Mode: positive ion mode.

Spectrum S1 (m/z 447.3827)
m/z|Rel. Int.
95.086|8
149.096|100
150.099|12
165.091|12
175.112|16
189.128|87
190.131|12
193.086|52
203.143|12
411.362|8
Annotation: Likely formula C29H50O3 ([M+H]+, ion C29H51O3+). Likely class: Prenol lipids. Observed at 319 s.
Candidates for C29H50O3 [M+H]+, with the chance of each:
13-hydroxy-alpha-tocopherol, Cc1c(C)c2c(c(C)c1O)CCC(C)(CCCC(C)CCCC(C)CCCC(C)CO)O2: 0.07
Cc1c(C)c2c(c(C)c1O)CCC(C)(CCCC(C)CCCC(C)CCCC(C)(C)O)O2: 0.05
Tocopherylquinone, CC1=C(C)C(=O)C(CCC(C)(O)CCCC(C)CCCC(C)CCCC(C)C)=C(C)C1=O: 0.03
none of these: 0.85
Annotated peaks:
411.362 C29H47O+ (2 H2O lost)
203.143 C14H19O+
193.086 C11H13O3+
189.128 C13H17O+
175.112 C12H15O+
165.091 C10H13O2+
149.096 C10H13O+
95.086 C7H11+

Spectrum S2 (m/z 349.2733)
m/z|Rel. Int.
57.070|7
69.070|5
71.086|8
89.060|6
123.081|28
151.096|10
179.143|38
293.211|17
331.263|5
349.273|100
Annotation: The ion is C22H37O3+. Observed at 357 s.
Annotated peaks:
349.273 precursor
331.263 C22H35O2+ (H2O lost)
293.211 C18H29O3+ (C4H8 lost)
179.143 C12H19O+
123.081 C8H11O+
71.086 C5H11+
69.070 C5H9+
57.070 C4H9+

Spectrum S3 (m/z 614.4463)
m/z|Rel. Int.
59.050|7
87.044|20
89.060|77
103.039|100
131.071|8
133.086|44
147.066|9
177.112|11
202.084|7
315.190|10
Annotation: Likely formula C30H60O11 ([M+NH4]+, ion C30H64NO11+). Likely class: Carboxylic acids and derivatives. Observed at 355 s.
Candidates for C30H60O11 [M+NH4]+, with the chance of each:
CCCCCCCCCCCCOCCOCCOCCOCCOCCOCCOCCOCCOCC(=O)O: 0.10
CCCCCCCCOCCOCCOCCOCCOCCOCCOCCOCCOCC(=O)OC(C)(C)C: 0.08
none of these: 0.82
Annotated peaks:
177.112 C8H17O4+
147.066 C6H11O4+
133.086 C6H13O3+
131.071 C6H11O3+
103.039 C4H7O3+
89.060 C4H9O2+
87.044 C4H7O2+
59.050 C3H7O+

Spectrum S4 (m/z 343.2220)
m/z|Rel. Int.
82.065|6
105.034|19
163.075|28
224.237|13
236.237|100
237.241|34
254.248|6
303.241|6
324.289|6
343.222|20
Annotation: Unknown. Observed at 337 s.

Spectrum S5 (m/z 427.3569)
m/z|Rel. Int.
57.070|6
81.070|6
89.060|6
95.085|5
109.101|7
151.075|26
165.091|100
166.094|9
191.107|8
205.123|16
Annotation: Best ion formula, uncertain: C29H47O2+. Likely class: Prenol lipids. Observed at 354 s.
Annotated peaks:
205.123 C13H17O2+
191.107 C12H15O2+
165.091 C10H13O2+
151.075 C9H11O2+
109.101 C8H13+
95.085 C7H11+
81.070 C6H9+
57.070 C4H9+

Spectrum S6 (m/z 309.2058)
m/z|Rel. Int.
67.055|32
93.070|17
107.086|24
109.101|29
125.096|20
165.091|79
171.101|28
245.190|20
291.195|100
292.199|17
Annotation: The ion is C18H29O4+. Observed at 320 s.
Annotated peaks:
291.195 C18H27O3+ (H2O lost)
245.190 C17H25O+ (CH2O2 + H2O lost)
171.101 C9H15O3+
165.091 C10H13O2+
125.096 C8H13O+
109.101 C8H13+
107.086 C8H11+
93.070 C7H9+
67.055 C5H7+

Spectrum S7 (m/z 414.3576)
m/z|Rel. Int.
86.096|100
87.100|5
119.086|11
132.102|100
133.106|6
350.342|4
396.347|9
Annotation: The ion is C24H48NO4+. Likely class: Carboxylic acids and derivatives. Observed at 360 s.
Annotated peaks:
396.347 C24H46NO3+ (H2O lost)
350.342 C23H44NO+ (CH2O2 + H2O lost)
132.102 C6H14NO2+
119.086 C9H11+
86.096 C5H12N+

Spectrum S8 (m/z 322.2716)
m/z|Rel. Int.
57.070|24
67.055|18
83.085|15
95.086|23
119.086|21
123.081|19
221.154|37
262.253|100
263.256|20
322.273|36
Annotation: The ion is C18H37NNaO2+. Another ion of the same compound would help confirm this. Observed at 328 s.
Annotated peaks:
322.273 precursor
262.253 C18H32N+ (H5NaO2 lost)
123.081 C8H11O+
119.086 C9H11+
95.086 C7H11+
83.085 C6H11+
67.055 C5H7+
57.070 C4H9+

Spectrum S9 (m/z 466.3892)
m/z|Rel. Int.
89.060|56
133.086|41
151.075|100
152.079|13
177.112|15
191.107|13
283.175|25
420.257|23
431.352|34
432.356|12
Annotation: Likely formula C28H48O4 ([M+NH4]+, ion C28H52NO4+). Observed at 371 s.
Candidates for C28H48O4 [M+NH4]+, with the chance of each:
Cc1c(O)cc2c(c1C)OC(C)(CCCC(C)CCCC(C)(O)CCCC(C)(C)O)CC2 (in silico): 0.09
Cc1c(O)cc2c(c1C)OC(C)(CCCC(C)CCCC(C)CCCC(CO)CO)CC2 (in silico): 0.03
none of these: 0.88
Annotated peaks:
431.352 C28H47O3+ (H2O + NH3 lost)
191.107 C12H15O2+
151.075 C9H11O2+

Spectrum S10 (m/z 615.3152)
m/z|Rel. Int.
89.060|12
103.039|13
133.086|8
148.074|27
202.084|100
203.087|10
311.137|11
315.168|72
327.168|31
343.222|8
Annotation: Likely formula C33H44N4O6 ([M+Na]+, ion C33H44N4NaO6+). Likely class: Tetrapyrroles and derivatives. Observed at 340 s.
Candidates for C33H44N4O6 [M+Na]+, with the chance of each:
C=CC1=C(C)C(Cc2[nH]c(CC3=C(CCC(=O)O)C(C)C(=CC4NC(=O)C(C)C4CC)N3)c(CCC(=O)O)c2C)NC1=O: 0.14
none of these: 0.86
Annotated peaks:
343.222 C17H31N2O5+
327.168 C17H24N2NaO3+
315.168 C16H24N2NaO3+
311.137 C16H20N2NaO3+
202.084 C10H13NNaO2+
148.074 C7H11NNaO+
103.039 C4H7O3+

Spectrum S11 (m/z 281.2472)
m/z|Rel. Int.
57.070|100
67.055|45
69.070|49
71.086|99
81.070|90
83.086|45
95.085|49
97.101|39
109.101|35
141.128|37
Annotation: The ion is C18H33O2+. Likely class: Fatty Acyls. Observed at 366 s.
Annotated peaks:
141.128 C9H17O+
109.101 C8H13+
97.101 C7H13+
95.085 C7H11+
83.086 C6H11+
81.070 C6H9+
71.086 C5H11+
69.070 C5H9+
67.055 C5H7+
57.070 C4H9+

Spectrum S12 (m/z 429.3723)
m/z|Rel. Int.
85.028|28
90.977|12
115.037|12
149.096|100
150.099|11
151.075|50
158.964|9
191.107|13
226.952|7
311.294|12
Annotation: The ion is C29H49O2+. Observed at 349 s.
Candidates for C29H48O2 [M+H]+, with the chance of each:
CC(=CCCC1(C)CCc2c(C)c(O)c(C)c(C)c2O1)CCCC(C)CCCC(C)C: 0.31
CCC(C)=CCCC(C)CCCC(C)CCCC1(C)CCc2cc(O)c(C)c(C)c2O1: 0.04
Cc1c(C)c2c(c(C)c1O)CCC(C)(CCCC(C)CCCC(C)CCC1CC1C)O2: 0.03
none of these: 0.62
Annotated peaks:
311.294 C20H39O2+
191.107 C12H15O2+
151.075 C9H11O2+
149.096 C10H13O+
85.028 C4H5O2+

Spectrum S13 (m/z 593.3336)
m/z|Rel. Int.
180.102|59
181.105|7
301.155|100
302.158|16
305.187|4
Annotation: The ion is C33H45N4O6+. Observed at 339 s.
Annotated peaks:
305.187 C17H25N2O3+
301.155 C17H21N2O3+
180.102 C10H14NO2+

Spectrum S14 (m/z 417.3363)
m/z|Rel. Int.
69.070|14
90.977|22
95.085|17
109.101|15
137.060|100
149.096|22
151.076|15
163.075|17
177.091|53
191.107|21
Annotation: The ion is C27H45O3+. Likely class: Prenol lipids. Observed at 330 s.
Annotated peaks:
191.107 C12H15O2+
177.091 C11H13O2+
163.075 C10H11O2+
151.076 C9H11O2+
149.096 C10H13O+
137.060 C8H9O2+
109.101 C8H13+
95.085 C7H11+
69.070 C5H9+

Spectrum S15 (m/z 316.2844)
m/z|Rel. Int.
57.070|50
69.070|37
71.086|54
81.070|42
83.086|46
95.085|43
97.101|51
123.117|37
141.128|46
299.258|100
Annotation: The ion is C18H38NO3+. Likely class: Fatty Acyls. Observed at 367 s.
Annotated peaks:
299.258 C18H35O3+ (NH3 lost)
141.128 C9H17O+
123.117 C9H15+
97.101 C7H13+
95.085 C7H11+
83.086 C6H11+
81.070 C6H9+
71.086 C5H11+
69.070 C5H9+
57.070 C4H9+

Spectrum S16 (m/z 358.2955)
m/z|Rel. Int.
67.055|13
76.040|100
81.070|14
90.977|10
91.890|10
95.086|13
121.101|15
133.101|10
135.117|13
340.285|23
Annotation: The ion is C20H40NO4+. Likely class: Carboxylic acids and derivatives. Observed at 319 s.
Annotated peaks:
340.285 C20H38NO3+ (H2O lost)
135.117 C10H15+
133.101 C10H13+
121.101 C9H13+
95.086 C7H11+
81.070 C6H9+
76.040 C2H6NO2+
67.055 C5H7+

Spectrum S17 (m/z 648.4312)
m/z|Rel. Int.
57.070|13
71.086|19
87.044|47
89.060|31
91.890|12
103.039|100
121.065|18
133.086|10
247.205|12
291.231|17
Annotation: Likely formula C33H58O11 ([M+NH4]+, ion C33H62NO11+). Observed at 351 s.
Candidates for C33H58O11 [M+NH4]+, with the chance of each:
CCCCCCCCCc1ccc(OCCOCCOCCOCCOCCOCCOCCOCCOCC(=O)O)cc1 (in silico): 0.11
CCC(C)CCC(CC)c1ccc(OCCOCCOCCOCCOCCOCCOCCOCCOCC(=O)O)cc1: 0.05
none of these: 0.84
Annotated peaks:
291.231 C19H31O2+
247.205 C17H27O+
133.086 C6H13O3+
121.065 C8H9O+
103.039 C4H7O3+
89.060 C4H9O2+
87.044 C4H7O2+
71.086 C5H11+
57.070 C4H9+

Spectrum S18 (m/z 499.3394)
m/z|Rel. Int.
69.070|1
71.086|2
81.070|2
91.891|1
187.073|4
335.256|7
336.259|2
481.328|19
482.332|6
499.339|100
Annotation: Likely formula C29H48O5 ([M+Na]+, ion C29H48NaO5+). Likely class: Prenol lipids. Observed at 353 s.
Candidates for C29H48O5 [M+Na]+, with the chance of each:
CC1=C(C)C(=O)C(CCC(C)(O)CCCC(C)CCCC(C)CCCC(C)C(=O)O)=C(C)C1=O: 0.21
Cc1c(C)c2c(c(C)c1O)CCC(C)(CCCC(C)CCCC(C)(O)CCCC(C)C(=O)O)O2 (in silico): 0.09
none of these: 0.70
Annotated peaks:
499.339 precursor
481.328 C29H46NaO4+ (H2O lost)
335.256 C19H36NaO3+
187.073 C10H12NaO2+
81.070 C6H9+
71.086 C5H11+
69.070 C5H9+

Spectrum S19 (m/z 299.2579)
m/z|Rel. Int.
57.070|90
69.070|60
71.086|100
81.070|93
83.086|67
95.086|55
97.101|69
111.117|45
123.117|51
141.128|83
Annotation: The ion is C18H35O3+. Likely class: Fatty Acyls. Observed at 366 s.
Annotated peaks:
141.128 C9H17O+
123.117 C9H15+
111.117 C8H15+
97.101 C7H13+
95.086 C7H11+
83.086 C6H11+
81.070 C6H9+
71.086 C5H11+
69.070 C5H9+
57.070 C4H9+

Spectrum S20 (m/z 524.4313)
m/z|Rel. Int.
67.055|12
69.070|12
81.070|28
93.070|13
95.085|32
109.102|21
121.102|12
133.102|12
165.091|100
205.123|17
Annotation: Best ion formula, uncertain: C31H58NO5+. Observed at 318 s.
Annotated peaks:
205.123 C13H17O2+
165.091 C10H13O2+
133.102 C10H13+
121.102 C9H13+
109.102 C8H13+
95.085 C7H11+
93.070 C7H9+
81.070 C6H9+
69.070 C5H9+
67.055 C5H7+

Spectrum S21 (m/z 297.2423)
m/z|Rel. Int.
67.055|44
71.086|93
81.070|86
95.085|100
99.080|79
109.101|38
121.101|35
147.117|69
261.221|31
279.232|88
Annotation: The ion is C18H33O3+. Observed at 346 s.
Annotated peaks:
279.232 C18H31O2+ (H2O lost)
261.221 C18H29O+ (2 H2O lost)
147.117 C11H15+
121.101 C9H13+
109.101 C8H13+
99.080 C6H11O+
95.085 C7H11+
81.070 C6H9+
71.086 C5H11+
67.055 C5H7+

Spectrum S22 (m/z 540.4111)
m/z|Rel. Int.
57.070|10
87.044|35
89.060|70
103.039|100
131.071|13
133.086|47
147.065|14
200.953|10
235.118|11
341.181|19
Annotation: Likely formula C27H54O9 ([M+NH4]+, ion C27H58NO9+). Likely class: Carboxylic acids and derivatives. Observed at 374 s.
Candidates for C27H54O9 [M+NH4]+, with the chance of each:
CCCCCCCCCCCCCOCCOCCOCCOCCOCCOCCOCC(=O)O: 0.13
none of these: 0.87
Annotated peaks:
341.181 C14H29O9+
235.118 C10H19O6+
147.065 C6H11O4+
133.086 C6H13O3+
131.071 C6H11O3+
103.039 C4H7O3+
89.060 C4H9O2+
87.044 C4H7O2+
57.070 C4H9+

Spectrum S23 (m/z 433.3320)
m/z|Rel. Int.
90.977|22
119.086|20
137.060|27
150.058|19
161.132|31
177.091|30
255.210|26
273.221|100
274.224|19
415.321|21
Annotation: Likely formula C27H44O4 ([M+H]+, ion C27H45O4+). Observed at 344 s.
Annotated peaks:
415.321 C27H43O3+ (H2O lost)
273.221 C19H29O+
255.210 C19H27+
177.091 C11H13O2+
161.132 C12H17+
137.060 C8H9O2+
119.086 C9H11+

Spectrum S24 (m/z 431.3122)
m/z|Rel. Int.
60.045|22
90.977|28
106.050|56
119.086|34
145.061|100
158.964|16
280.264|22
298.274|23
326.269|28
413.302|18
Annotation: Likely formula C22H42N2O6 ([M+H]+, ion C22H43N2O6+). Likely class: Carboxylic acids and derivatives. Observed at 322 s.
Candidates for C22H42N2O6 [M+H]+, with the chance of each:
N-3-hydroxy-13-methyl-hexadecanoyl glycyl-serine, CC(C)CCCCCCCCCCCC(O)CC(=O)NCC(=O)NC(CO)C(=O)O: 0.30
CCCCCCCCCCCCCCC(O)CC(=O)NCC(=O)NC(CO)C(=O)O (in silico): 0.03
CCCC(C)CCCCCCCCCC(O)CC(=O)NCC(=O)NC(CO)C(=O)O: 0.03
none of these: 0.64
Annotated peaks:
413.302 C22H41N2O5+ (H2O lost)
326.269 C19H36NO3+
298.274 C18H36NO2+
280.264 C18H34NO+
145.061 C5H9N2O3+
119.086 C9H11+
106.050 C3H8NO3+
60.045 C2H6NO+

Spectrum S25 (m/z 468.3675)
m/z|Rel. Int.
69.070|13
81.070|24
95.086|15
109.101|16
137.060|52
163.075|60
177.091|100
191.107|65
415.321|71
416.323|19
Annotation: Likely formula C27H46O5 ([M+NH4]+, ion C27H50NO5+). Observed at 311 s.
Annotated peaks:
415.321 C27H43O3+ (2 H2O + NH3 lost)
191.107 C12H15O2+
177.091 C11H13O2+
163.075 C10H11O2+
137.060 C8H9O2+
109.101 C8H13+
95.086 C7H11+
81.070 C6H9+
69.070 C5H9+

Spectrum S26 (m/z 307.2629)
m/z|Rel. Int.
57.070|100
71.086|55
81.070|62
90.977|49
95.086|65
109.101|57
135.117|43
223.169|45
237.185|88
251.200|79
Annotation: The ion is C20H35O2+. Observed at 342 s.
Annotated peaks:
251.200 C16H27O2+ (C4H8 lost)
237.185 C15H25O2+ (C5H10 lost)
223.169 C14H23O2+ (C6H12 lost)
135.117 C10H15+
109.101 C8H13+
95.086 C7H11+
81.070 C6H9+
71.086 C5H11+
57.070 C4H9+

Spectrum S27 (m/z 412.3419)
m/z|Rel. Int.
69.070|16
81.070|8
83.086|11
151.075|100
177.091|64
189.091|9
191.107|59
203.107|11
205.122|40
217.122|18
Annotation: The ion is C24H46NO4+. Observed at 369 s.
Annotated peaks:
217.122 C14H17O2+
205.122 C13H17O2+
203.107 C13H15O2+
191.107 C12H15O2+
189.091 C12H13O2+
177.091 C11H13O2+
151.075 C9H11O2+
83.086 C6H11+
81.070 C6H9+
69.070 C5H9+

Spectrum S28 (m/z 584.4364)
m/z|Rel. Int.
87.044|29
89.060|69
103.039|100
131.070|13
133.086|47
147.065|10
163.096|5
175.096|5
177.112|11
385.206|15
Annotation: Likely formula C29H58O10 ([M+NH4]+, ion C29H62NO10+). Likely class: Carboxylic acids and derivatives. Observed at 373 s.
Candidates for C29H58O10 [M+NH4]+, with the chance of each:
CCCCCCCCCCCCCOCCOCCOCCOCCOCCOCCOCCOCC(=O)O: 0.24
none of these: 0.76
Annotated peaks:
385.206 C16H33O10+
177.112 C8H17O4+
175.096 C8H15O4+
163.096 C7H15O4+
147.065 C6H11O4+
133.086 C6H13O3+
131.070 C6H11O3+
103.039 C4H7O3+
89.060 C4H9O2+
87.044 C4H7O2+

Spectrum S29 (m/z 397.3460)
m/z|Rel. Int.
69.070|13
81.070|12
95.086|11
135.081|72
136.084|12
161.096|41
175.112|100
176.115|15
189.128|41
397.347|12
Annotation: The ion is C28H45O+. Observed at 311 s.
Candidates, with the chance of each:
CC(C)=CCCC(C)CCCC(C)=CCCC1(C)CCc2cc(C)cc(C)c2O1 as [M+H]+: 0.14
CC(=CCCC1(C)CCc2cc(O)c(C)c(C)c2O1)CCCC(C)CCCC(C)C as [M+H-H2O]+: 0.05
none of these: 0.81
Annotated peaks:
397.347 precursor
189.128 C13H17O+
175.112 C12H15O+
161.096 C11H13O+
135.081 C9H11O+
95.086 C7H11+
81.070 C6H9+
69.070 C5H9+

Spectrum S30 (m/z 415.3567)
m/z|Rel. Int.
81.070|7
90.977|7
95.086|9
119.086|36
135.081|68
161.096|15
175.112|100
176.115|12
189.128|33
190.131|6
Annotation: The ion is C28H47O2+. Observed at 313 s.
Annotated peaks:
189.128 C13H17O+
175.112 C12H15O+
161.096 C11H13O+
135.081 C9H11O+
119.086 C9H11+
95.086 C7H11+
81.070 C6H9+

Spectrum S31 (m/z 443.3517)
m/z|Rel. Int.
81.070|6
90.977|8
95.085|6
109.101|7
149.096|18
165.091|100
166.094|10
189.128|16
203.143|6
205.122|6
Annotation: The ion is C29H47O3+. Likely class: Prenol lipids. Observed at 323 s.
Candidates, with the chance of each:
13'-carboxy-alpha-tocopherol, Cc1c(C)c2c(c(C)c1O)CCC(C)(CCCC(C)CCCC(C)CCCC(C)C(=O)O)O2 as [M+H-H2O]+: 0.14
CC(C)=CCCC(C)=CCCC(C)=CCCC(C)(O)CCc1c(C)c(O)c(C)c(C)c1O as [M+H]+: 0.13
none of these: 0.73
Annotated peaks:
205.122 C13H17O2+
203.143 C14H19O+
189.128 C13H17O+
165.091 C10H13O2+
149.096 C10H13O+
109.101 C8H13+
95.085 C7H11+
81.070 C6H9+

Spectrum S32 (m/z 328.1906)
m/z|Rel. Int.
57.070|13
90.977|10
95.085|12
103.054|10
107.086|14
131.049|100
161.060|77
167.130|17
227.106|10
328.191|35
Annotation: The ion is C20H26NO3+. Likely class: Benzodioxoles. Observed at 314 s.
Annotated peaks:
328.191 precursor
227.106 C15H15O2+
161.060 C10H9O2+
131.049 C9H7O+
107.086 C8H11+
103.054 C8H7+
95.085 C7H11+
57.070 C4H9+

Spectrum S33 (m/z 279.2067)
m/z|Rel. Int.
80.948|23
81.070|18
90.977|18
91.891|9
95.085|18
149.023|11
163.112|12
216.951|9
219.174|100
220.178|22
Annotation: Likely formula C16H26N2O2 ([M+H]+, ion C16H27N2O2+). Observed at 313 s.
Candidates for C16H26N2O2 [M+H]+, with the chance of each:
(3,5-ditert-butyl-4-hydroxyphenyl)methylurea, CC(C)(C)c1cc(CNC(N)=O)cc(C(C)(C)C)c1O: 0.30
CN(Cc1cc(C(C)(C)C)c(O)c(C(C)(C)C)c1)N=O (in silico): 0.09
none of these: 0.61
Annotated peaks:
219.174 C15H23O+ (CH4N2O lost)
163.112 C11H15O+
95.085 C7H11+
81.070 C6H9+

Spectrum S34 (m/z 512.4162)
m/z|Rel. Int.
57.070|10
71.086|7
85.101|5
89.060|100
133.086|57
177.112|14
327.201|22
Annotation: Likely formula C26H54O8 ([M+NH4]+, ion C26H58NO8+). Observed at 357 s.
Candidates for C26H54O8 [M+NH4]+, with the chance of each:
Dodecylheptaglycol, CCCCCCCCCCCCOCCOCCOCCOCCOCCOCCOCCO: 0.30
CCCCCCCCCCC(C)OCCOCCOCCOCCOCCOCCOCCO (in silico): 0.05
none of these: 0.65
Annotated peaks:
327.201 C14H31O8+
177.112 C8H17O4+
133.086 C6H13O3+
89.060 C4H9O2+
85.101 C6H13+
71.086 C5H11+
57.070 C4H9+

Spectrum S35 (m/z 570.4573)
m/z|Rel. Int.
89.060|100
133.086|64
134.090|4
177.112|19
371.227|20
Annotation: Likely formula C29H60O9 ([M+NH4]+, ion C29H64NO9+). Likely class: Organooxygen compounds. Observed at 373 s.
Candidates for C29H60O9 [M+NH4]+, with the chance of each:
CCCCCCCCCCCC(C)OCCOCCOCCOCCOCCOCCOCCOCCO: 0.26
CCCCCCCCCCCCCOCCOCCOCCOCCOCCOCCOCCOCCO: 0.14
CCCCCCCCCCC(CC)OCCOCCOCCOCCOCCOCCOCCOCCO (in silico): 0.04
CCCCCCC(CCCCCC)OCCOCCOCCOCCOCCOCCOCCOCCO (in silico): 0.03
none of these: 0.53
Annotated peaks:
371.227 C16H35O9+
177.112 C8H17O4+
133.086 C6H13O3+
89.060 C4H9O2+

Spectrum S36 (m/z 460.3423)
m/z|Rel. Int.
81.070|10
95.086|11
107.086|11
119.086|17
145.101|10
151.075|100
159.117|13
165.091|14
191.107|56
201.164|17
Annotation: The ion is C28H46NO4+. Likely class: Prenol lipids. Observed at 328 s.
Annotated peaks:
201.164 C15H21+
191.107 C12H15O2+
165.091 C10H13O2+
159.117 C12H15+
151.075 C9H11O2+
145.101 C11H13+
119.086 C9H11+
107.086 C8H11+
95.086 C7H11+
81.070 C6H9+

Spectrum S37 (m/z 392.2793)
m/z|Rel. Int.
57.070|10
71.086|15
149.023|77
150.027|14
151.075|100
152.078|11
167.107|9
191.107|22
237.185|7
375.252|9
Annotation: The ion is C23H38NO4+. Observed at 340 s.
Annotated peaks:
237.185 C15H25O2+
191.107 C12H15O2+
167.107 C10H15O2+
151.075 C9H11O2+
149.023 C8H5O3+
71.086 C5H11+
57.070 C4H9+

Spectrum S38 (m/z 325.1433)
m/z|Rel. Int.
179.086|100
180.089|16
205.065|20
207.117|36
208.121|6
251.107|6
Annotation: The ion is C20H21O4+. Observed at 327 s.
Annotated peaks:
251.107 C17H15O2+ (C3H6O2 lost)
207.117 C16H15+
205.065 C15H9O+
179.086 C14H11+

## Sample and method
Source: Homo sapiens
Mass spectrometer: Q Exactive
Preparation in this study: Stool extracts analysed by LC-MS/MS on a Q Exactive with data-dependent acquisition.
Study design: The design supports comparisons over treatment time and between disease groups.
Material: feces
Clinical group: Crohn's disease
Time: week 3
Study: Untargeted Metabolomics Samples UCSD
Tags: untargeted metabolomics, LCMS
